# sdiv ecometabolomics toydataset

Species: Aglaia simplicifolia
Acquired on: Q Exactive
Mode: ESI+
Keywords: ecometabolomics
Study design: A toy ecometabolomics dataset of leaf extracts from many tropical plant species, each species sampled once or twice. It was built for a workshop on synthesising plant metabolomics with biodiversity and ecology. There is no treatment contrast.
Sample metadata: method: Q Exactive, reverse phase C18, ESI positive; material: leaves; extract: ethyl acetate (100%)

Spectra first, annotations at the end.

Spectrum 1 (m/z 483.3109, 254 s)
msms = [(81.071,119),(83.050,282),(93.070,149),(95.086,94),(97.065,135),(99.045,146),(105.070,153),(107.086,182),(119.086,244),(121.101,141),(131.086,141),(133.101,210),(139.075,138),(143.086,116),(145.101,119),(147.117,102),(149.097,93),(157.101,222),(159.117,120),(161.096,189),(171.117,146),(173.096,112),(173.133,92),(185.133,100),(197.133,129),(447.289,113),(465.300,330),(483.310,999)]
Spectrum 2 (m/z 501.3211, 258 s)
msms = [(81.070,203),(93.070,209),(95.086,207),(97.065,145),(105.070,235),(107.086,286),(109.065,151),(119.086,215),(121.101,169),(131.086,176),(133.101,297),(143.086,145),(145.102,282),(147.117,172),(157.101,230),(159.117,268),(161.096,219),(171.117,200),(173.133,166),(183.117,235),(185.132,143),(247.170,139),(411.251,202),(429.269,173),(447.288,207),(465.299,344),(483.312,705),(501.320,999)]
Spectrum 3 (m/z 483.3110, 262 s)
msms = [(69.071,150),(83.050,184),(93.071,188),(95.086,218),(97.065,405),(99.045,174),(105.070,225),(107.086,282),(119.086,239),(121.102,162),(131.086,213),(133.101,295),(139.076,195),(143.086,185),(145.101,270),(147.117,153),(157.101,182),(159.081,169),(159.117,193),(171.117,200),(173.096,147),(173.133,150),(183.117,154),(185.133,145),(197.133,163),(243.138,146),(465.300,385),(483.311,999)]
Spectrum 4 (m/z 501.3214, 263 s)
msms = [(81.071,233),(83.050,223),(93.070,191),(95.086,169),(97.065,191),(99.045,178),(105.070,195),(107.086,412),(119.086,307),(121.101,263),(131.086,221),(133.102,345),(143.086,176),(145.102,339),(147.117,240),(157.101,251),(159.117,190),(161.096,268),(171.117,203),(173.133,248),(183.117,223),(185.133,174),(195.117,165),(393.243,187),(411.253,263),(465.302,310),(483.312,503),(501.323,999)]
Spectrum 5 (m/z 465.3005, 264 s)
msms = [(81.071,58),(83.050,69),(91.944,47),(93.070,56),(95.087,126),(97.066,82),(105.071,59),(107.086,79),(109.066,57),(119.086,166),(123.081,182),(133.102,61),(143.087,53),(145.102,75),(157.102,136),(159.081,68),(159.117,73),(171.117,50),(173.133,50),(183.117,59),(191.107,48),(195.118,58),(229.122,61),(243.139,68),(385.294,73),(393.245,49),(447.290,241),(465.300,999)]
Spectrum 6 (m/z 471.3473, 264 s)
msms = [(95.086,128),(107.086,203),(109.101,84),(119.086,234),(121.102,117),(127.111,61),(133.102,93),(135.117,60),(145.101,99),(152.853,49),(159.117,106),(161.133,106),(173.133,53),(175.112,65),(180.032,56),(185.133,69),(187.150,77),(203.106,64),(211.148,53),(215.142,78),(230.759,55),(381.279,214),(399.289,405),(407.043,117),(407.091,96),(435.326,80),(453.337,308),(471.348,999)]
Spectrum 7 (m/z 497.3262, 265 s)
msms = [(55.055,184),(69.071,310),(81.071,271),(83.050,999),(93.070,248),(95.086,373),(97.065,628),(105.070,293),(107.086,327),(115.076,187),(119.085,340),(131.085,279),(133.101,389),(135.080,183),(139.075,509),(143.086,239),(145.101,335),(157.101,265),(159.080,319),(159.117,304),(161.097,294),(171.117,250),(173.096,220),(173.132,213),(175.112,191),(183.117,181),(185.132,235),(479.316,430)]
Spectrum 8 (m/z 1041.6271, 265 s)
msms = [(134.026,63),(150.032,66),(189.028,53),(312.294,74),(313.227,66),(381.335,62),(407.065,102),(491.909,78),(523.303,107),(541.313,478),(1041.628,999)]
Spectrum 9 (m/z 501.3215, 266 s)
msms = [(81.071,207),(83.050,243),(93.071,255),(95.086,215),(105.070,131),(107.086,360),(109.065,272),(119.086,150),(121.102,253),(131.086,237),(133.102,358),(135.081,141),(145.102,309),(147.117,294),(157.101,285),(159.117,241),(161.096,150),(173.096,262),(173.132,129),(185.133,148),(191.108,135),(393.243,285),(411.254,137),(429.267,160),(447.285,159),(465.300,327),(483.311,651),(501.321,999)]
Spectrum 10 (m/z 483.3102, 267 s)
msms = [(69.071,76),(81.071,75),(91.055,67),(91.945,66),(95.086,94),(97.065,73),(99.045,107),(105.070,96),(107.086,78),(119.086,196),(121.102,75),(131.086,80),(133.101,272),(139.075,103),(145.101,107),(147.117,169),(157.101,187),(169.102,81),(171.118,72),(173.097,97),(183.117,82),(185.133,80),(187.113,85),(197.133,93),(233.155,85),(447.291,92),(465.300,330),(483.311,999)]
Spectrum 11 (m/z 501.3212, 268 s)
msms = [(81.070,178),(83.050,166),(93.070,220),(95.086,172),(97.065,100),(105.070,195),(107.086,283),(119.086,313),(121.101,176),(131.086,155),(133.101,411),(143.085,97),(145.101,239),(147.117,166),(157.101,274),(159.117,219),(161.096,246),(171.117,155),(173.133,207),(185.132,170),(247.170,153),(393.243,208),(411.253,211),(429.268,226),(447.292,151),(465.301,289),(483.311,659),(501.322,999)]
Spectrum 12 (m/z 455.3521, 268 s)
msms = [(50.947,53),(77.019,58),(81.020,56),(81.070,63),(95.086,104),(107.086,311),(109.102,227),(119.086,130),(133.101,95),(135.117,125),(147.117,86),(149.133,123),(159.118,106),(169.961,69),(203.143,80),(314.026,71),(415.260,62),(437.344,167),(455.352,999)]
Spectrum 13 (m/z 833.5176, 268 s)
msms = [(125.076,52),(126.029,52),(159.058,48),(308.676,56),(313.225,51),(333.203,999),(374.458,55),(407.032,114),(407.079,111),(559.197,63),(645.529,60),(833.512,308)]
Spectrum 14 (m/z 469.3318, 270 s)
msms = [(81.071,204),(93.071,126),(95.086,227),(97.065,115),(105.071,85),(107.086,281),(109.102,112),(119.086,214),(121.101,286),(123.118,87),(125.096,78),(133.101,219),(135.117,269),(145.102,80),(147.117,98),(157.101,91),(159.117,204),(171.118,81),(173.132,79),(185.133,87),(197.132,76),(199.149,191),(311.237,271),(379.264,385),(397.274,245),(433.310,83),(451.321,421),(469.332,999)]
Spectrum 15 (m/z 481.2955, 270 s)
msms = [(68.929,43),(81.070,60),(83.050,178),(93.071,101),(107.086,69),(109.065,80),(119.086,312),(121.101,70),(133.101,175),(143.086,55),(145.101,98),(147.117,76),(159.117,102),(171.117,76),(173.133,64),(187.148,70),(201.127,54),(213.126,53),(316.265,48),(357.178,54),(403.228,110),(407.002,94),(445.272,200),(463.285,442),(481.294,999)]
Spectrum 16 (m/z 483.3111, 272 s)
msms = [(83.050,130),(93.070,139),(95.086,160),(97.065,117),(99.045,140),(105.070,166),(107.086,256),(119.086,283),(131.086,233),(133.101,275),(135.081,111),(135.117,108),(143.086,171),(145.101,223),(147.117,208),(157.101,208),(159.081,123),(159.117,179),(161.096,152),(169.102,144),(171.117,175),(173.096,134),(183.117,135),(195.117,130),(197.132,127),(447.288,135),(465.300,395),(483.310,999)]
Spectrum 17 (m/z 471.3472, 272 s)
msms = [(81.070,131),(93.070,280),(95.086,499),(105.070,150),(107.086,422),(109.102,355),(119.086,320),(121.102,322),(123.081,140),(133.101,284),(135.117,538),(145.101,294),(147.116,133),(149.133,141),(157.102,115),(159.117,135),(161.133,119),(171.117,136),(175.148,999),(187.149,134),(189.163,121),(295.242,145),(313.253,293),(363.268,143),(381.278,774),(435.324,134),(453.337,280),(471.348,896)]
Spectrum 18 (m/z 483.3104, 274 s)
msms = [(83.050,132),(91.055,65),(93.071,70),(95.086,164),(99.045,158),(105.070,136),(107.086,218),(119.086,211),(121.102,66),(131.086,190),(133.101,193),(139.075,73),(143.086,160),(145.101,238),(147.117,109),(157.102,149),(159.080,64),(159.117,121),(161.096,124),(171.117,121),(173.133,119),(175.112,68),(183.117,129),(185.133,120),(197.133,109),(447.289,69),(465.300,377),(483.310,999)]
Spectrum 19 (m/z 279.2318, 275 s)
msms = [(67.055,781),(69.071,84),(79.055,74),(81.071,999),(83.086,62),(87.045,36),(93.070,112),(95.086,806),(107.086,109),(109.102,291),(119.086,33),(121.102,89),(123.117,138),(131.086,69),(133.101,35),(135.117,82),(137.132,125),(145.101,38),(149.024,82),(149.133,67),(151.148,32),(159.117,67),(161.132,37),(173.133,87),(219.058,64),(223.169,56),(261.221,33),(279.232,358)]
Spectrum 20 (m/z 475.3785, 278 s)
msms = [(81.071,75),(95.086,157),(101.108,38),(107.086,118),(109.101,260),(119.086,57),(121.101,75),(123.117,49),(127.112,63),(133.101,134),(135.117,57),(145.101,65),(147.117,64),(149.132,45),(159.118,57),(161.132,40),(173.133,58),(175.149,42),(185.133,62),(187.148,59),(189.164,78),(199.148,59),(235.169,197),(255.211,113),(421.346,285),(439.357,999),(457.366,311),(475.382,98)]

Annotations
1 (483.3109): The ion is C30H43O5+. Estimated probability 0.99.
Annotated peaks: 81.071 = C6H9+; 83.050 = C5H7O+; 93.070 = C7H9+; 95.086 = C7H11+; 97.065 = C6H9O+; 99.045 = C5H7O2+; 105.070 = C8H9+; 107.086 = C8H11+; 119.086 = C9H11+; 121.101 = C9H13+; 131.086 = C10H11+; 139.075 = C8H11O2+; 143.086 = C11H11+; 145.101 = C11H13+; 147.117 = C11H15+; 149.097 = C10H13O+; 157.101 = C12H13+; 159.117 = C12H15+; 161.096 = C11H13O+; 171.117 = C13H15+; 173.096 = C12H13O+; 173.133 = C13H17+; 185.133 = C14H17+; 197.133 = C15H17+; 465.300 = C30H41O4+ (H2O lost); 483.310 = C30H43O5+ (precursor)
2 (501.3211): The ion is C30H45O6+. Estimated probability 1.00.
Annotated peaks: 81.070 = C6H9+; 93.070 = C7H9+; 95.086 = C7H11+; 97.065 = C6H9O+; 105.070 = C8H9+; 107.086 = C8H11+; 109.065 = C7H9O+; 119.086 = C9H11+; 121.101 = C9H13+; 131.086 = C10H11+; 143.086 = C11H11+; 145.102 = C11H13+; 147.117 = C11H15+; 157.101 = C12H13+; 159.117 = C12H15+; 161.096 = C11H13O+; 171.117 = C13H15+; 173.133 = C13H17+; 183.117 = C14H15+; 185.132 = C14H17+; 247.170 = C16H23O2+; 483.312 = C30H43O5+ (H2O lost); 501.320 = C30H45O6+ (precursor)
3 (483.3110): The ion is C30H43O5+.
Annotated peaks: 69.071 = C5H9+; 83.050 = C5H7O+; 93.071 = C7H9+; 95.086 = C7H11+; 97.065 = C6H9O+; 99.045 = C5H7O2+; 105.070 = C8H9+; 107.086 = C8H11+; 119.086 = C9H11+; 121.102 = C9H13+; 131.086 = C10H11+; 139.076 = C8H11O2+; 143.086 = C11H11+; 145.101 = C11H13+; 147.117 = C11H15+; 157.101 = C12H13+; 159.081 = C11H11O+; 159.117 = C12H15+; 171.117 = C13H15+; 173.096 = C12H13O+; 173.133 = C13H17+; 183.117 = C14H15+; 185.133 = C14H17+; 197.133 = C15H17+; 243.138 = C16H19O2+; 465.300 = C30H41O4+ (H2O lost); 483.311 = C30H43O5+ (precursor)
4 (501.3214): The ion is C30H45O6+. Estimated probability 1.00.
Annotated peaks: 81.071 = C6H9+; 83.050 = C5H7O+; 93.070 = C7H9+; 95.086 = C7H11+; 97.065 = C6H9O+; 99.045 = C5H7O2+; 105.070 = C8H9+; 107.086 = C8H11+; 119.086 = C9H11+; 121.101 = C9H13+; 131.086 = C10H11+; 143.086 = C11H11+; 145.102 = C11H13+; 147.117 = C11H15+; 157.101 = C12H13+; 159.117 = C12H15+; 161.096 = C11H13O+; 171.117 = C13H15+; 173.133 = C13H17+; 183.117 = C14H15+; 185.133 = C14H17+; 195.117 = C15H15+; 411.253 = C26H35O4+ (C4H10O2 lost); 465.302 = C30H41O4+ (2 H2O lost); 483.312 = C30H43O5+ (H2O lost); 501.323 = C30H45O6+ (precursor)
5 (465.3005): The ion is C30H41O4+. Estimated probability 0.93.
Annotated peaks: 81.071 = C6H9+; 83.050 = C5H7O+; 93.070 = C7H9+; 95.087 = C7H11+; 97.066 = C6H9O+; 105.071 = C8H9+; 107.086 = C8H11+; 109.066 = C7H9O+; 119.086 = C9H11+; 123.081 = C8H11O+; 143.087 = C11H11+; 145.102 = C11H13+; 157.102 = C12H13+; 159.081 = C11H11O+; 159.117 = C12H15+; 171.117 = C13H15+; 173.133 = C13H17+; 183.117 = C14H15+; 191.107 = C12H15O2+; 195.118 = C15H15+; 229.122 = C15H17O2+; 243.139 = C16H19O2+; 393.245 = C26H33O3+ (C4H8O lost); 447.290 = C30H39O3+ (H2O lost); 465.300 = C30H41O4+ (precursor)
6 (471.3473): The ion is C30H47O4+.
Annotated peaks: 95.086 = C7H11+; 107.086 = C8H11+; 109.101 = C8H13+; 119.086 = C9H11+; 121.102 = C9H13+; 127.111 = C8H15O+; 135.117 = C10H15+; 145.101 = C11H13+; 159.117 = C12H15+; 161.133 = C12H17+; 173.133 = C13H17+; 175.112 = C12H15O+; 185.133 = C14H17+; 381.279 = C26H37O2+ (C4H10O2 lost); 399.289 = C26H39O3+ (C4H8O lost); 435.326 = C30H43O2+ (2 H2O lost); 453.337 = C30H45O3+ (H2O lost); 471.348 = C30H47O4+ (precursor)
7 (497.3262): The ion is C31H45O5+.
Annotated peaks: 55.055 = C4H7+; 69.071 = C5H9+; 81.071 = C6H9+; 83.050 = C5H7O+; 93.070 = C7H9+; 95.086 = C7H11+; 97.065 = C6H9O+; 105.070 = C8H9+; 107.086 = C8H11+; 115.076 = C6H11O2+; 119.085 = C9H11+; 131.085 = C10H11+; 135.080 = C9H11O+; 139.075 = C8H11O2+; 143.086 = C11H11+; 145.101 = C11H13+; 157.101 = C12H13+; 159.080 = C11H11O+; 159.117 = C12H15+; 161.097 = C11H13O+; 171.117 = C13H15+; 173.096 = C12H13O+; 173.132 = C13H17+; 175.112 = C12H15O+; 183.117 = C14H15+; 185.132 = C14H17+; 479.316 = C31H43O4+ (H2O lost)
8 (1041.6271): No annotation.
9 (501.3215): The ion is C30H45O6+.
Annotated peaks: 81.071 = C6H9+; 83.050 = C5H7O+; 93.071 = C7H9+; 95.086 = C7H11+; 105.070 = C8H9+; 107.086 = C8H11+; 109.065 = C7H9O+; 119.086 = C9H11+; 121.102 = C9H13+; 131.086 = C10H11+; 135.081 = C9H11O+; 145.102 = C11H13+; 147.117 = C11H15+; 157.101 = C12H13+; 159.117 = C12H15+; 161.096 = C11H13O+; 173.096 = C12H13O+; 173.132 = C13H17+; 185.133 = C14H17+; 191.108 = C12H15O2+; 411.254 = C26H35O4+ (C4H10O2 lost); 465.300 = C30H41O4+ (2 H2O lost); 483.311 = C30H43O5+ (H2O lost); 501.321 = C30H45O6+ (precursor)
10 (483.3102): The ion is C30H43O5+.
Annotated peaks: 69.071 = C5H9+; 81.071 = C6H9+; 91.055 = C7H7+; 95.086 = C7H11+; 97.065 = C6H9O+; 99.045 = C5H7O2+; 105.070 = C8H9+; 107.086 = C8H11+; 119.086 = C9H11+; 121.102 = C9H13+; 131.086 = C10H11+; 139.075 = C8H11O2+; 145.101 = C11H13+; 147.117 = C11H15+; 157.101 = C12H13+; 169.102 = C13H13+; 171.118 = C13H15+; 173.097 = C12H13O+; 183.117 = C14H15+; 185.133 = C14H17+; 187.113 = C13H15O+; 197.133 = C15H17+; 233.155 = C15H21O2+; 447.291 = C30H39O3+ (2 H2O lost); 465.300 = C30H41O4+ (H2O lost); 483.311 = C30H43O5+ (precursor)
11 (501.3212): The ion is C30H45O6+.
Annotated peaks: 81.070 = C6H9+; 83.050 = C5H7O+; 93.070 = C7H9+; 95.086 = C7H11+; 97.065 = C6H9O+; 105.070 = C8H9+; 107.086 = C8H11+; 119.086 = C9H11+; 121.101 = C9H13+; 131.086 = C10H11+; 143.085 = C11H11+; 145.101 = C11H13+; 147.117 = C11H15+; 157.101 = C12H13+; 159.117 = C12H15+; 161.096 = C11H13O+; 171.117 = C13H15+; 173.133 = C13H17+; 185.132 = C14H17+; 247.170 = C16H23O2+; 411.253 = C26H35O4+ (C4H10O2 lost); 447.292 = C30H39O3+ (3 H2O lost); 465.301 = C30H41O4+ (2 H2O lost); 483.311 = C30H43O5+ (H2O lost); 501.322 = C30H45O6+ (precursor)
12 (455.3521): The ion is C30H47O3+. Estimated probability 0.99.
Annotated peaks: 81.070 = C6H9+; 95.086 = C7H11+; 107.086 = C8H11+; 109.102 = C8H13+; 119.086 = C9H11+; 135.117 = C10H15+; 147.117 = C11H15+; 149.133 = C11H17+; 159.118 = C12H15+; 437.344 = C30H45O2+ (H2O lost); 455.352 = C30H47O3+ (precursor)
13 (833.5176): No annotation.
14 (469.3318): The ion is C30H45O4+. Estimated probability 1.00.
Annotated peaks: 81.071 = C6H9+; 93.071 = C7H9+; 95.086 = C7H11+; 97.065 = C6H9O+; 105.071 = C8H9+; 107.086 = C8H11+; 109.102 = C8H13+; 119.086 = C9H11+; 121.101 = C9H13+; 123.118 = C9H15+; 125.096 = C8H13O+; 135.117 = C10H15+; 145.102 = C11H13+; 147.117 = C11H15+; 157.101 = C12H13+; 159.117 = C12H15+; 171.118 = C13H15+; 173.132 = C13H17+; 185.133 = C14H17+; 199.149 = C15H19+; 311.237 = C22H31O+; 379.264 = C26H35O2+ (C4H10O2 lost); 397.274 = C26H37O3+ (C4H8O lost); 433.310 = C30H41O2+ (2 H2O lost); 451.321 = C30H43O3+ (H2O lost); 469.332 = C30H45O4+ (precursor)
15 (481.2955): The ion is C30H41O5+. Estimated probability 0.99.
Annotated peaks: 81.070 = C6H9+; 83.050 = C5H7O+; 93.071 = C7H9+; 107.086 = C8H11+; 109.065 = C7H9O+; 119.086 = C9H11+; 121.101 = C9H13+; 143.086 = C11H11+; 145.101 = C11H13+; 147.117 = C11H15+; 159.117 = C12H15+; 171.117 = C13H15+; 173.133 = C13H17+; 187.148 = C14H19+; 403.228 = C27H31O3+ (C3H10O2 lost); 463.285 = C30H39O4+ (H2O lost); 481.294 = C30H41O5+ (precursor)
16 (483.3111): The ion is C30H43O5+. Estimated probability 0.99.
Annotated peaks: 83.050 = C5H7O+; 93.070 = C7H9+; 95.086 = C7H11+; 97.065 = C6H9O+; 99.045 = C5H7O2+; 105.070 = C8H9+; 107.086 = C8H11+; 119.086 = C9H11+; 131.086 = C10H11+; 135.081 = C9H11O+; 135.117 = C10H15+; 143.086 = C11H11+; 145.101 = C11H13+; 147.117 = C11H15+; 157.101 = C12H13+; 159.081 = C11H11O+; 159.117 = C12H15+; 161.096 = C11H13O+; 169.102 = C13H13+; 171.117 = C13H15+; 173.096 = C12H13O+; 183.117 = C14H15+; 195.117 = C15H15+; 197.132 = C15H17+; 465.300 = C30H41O4+ (H2O lost); 483.310 = C30H43O5+ (precursor)
17 (471.3472): The ion is C30H47O4+. Estimated probability 1.00.
Annotated peaks: 81.070 = C6H9+; 93.070 = C7H9+; 95.086 = C7H11+; 105.070 = C8H9+; 107.086 = C8H11+; 109.102 = C8H13+; 119.086 = C9H11+; 121.102 = C9H13+; 123.081 = C8H11O+; 135.117 = C10H15+; 145.101 = C11H13+; 147.116 = C11H15+; 149.133 = C11H17+; 157.102 = C12H13+; 159.117 = C12H15+; 161.133 = C12H17+; 171.117 = C13H15+; 175.148 = C13H19+; 187.149 = C14H19+; 295.242 = C22H31+; 313.253 = C22H33O+; 381.278 = C26H37O2+ (C4H10O2 lost); 453.337 = C30H45O3+ (H2O lost); 471.348 = C30H47O4+ (precursor)
18 (483.3104): The ion is C30H43O5+. Estimated probability 0.99.
Annotated peaks: 83.050 = C5H7O+; 91.055 = C7H7+; 93.071 = C7H9+; 95.086 = C7H11+; 99.045 = C5H7O2+; 105.070 = C8H9+; 107.086 = C8H11+; 119.086 = C9H11+; 121.102 = C9H13+; 131.086 = C10H11+; 139.075 = C8H11O2+; 143.086 = C11H11+; 145.101 = C11H13+; 147.117 = C11H15+; 157.102 = C12H13+; 159.080 = C11H11O+; 159.117 = C12H15+; 161.096 = C11H13O+; 171.117 = C13H15+; 173.133 = C13H17+; 175.112 = C12H15O+; 183.117 = C14H15+; 185.133 = C14H17+; 197.133 = C15H17+; 447.289 = C30H39O3+ (2 H2O lost); 465.300 = C30H41O4+ (H2O lost); 483.310 = C30H43O5+ (precursor)
19 (279.2318): The ion is C18H31O2+.
Annotated peaks: 67.055 = C5H7+; 69.071 = C5H9+; 79.055 = C6H7+; 81.071 = C6H9+; 83.086 = C6H11+; 93.070 = C7H9+; 95.086 = C7H11+; 107.086 = C8H11+; 109.102 = C8H13+; 121.102 = C9H13+; 123.117 = C9H15+; 131.086 = C10H11+; 135.117 = C10H15+; 137.132 = C10H17+; 149.133 = C11H17+; 223.169 = C14H23O2+ (C4H8 lost); 279.232 = C18H31O2+ (precursor)
20 (475.3785): The ion is C30H51O4+. Estimated probability 1.00.
Annotated peaks: 81.071 = C6H9+; 95.086 = C7H11+; 107.086 = C8H11+; 109.101 = C8H13+; 119.086 = C9H11+; 121.101 = C9H13+; 123.117 = C9H15+; 127.112 = C8H15O+; 135.117 = C10H15+; 145.101 = C11H13+; 147.117 = C11H15+; 159.118 = C12H15+; 173.133 = C13H17+; 175.149 = C13H19+; 185.133 = C14H17+; 187.148 = C14H19+; 189.164 = C14H21+; 199.148 = C15H19+; 235.169 = C15H23O2+; 255.211 = C19H27+; 421.346 = C30H45O+ (3 H2O lost); 439.357 = C30H47O2+ (2 H2O lost); 475.382 = C30H51O4+ (precursor)
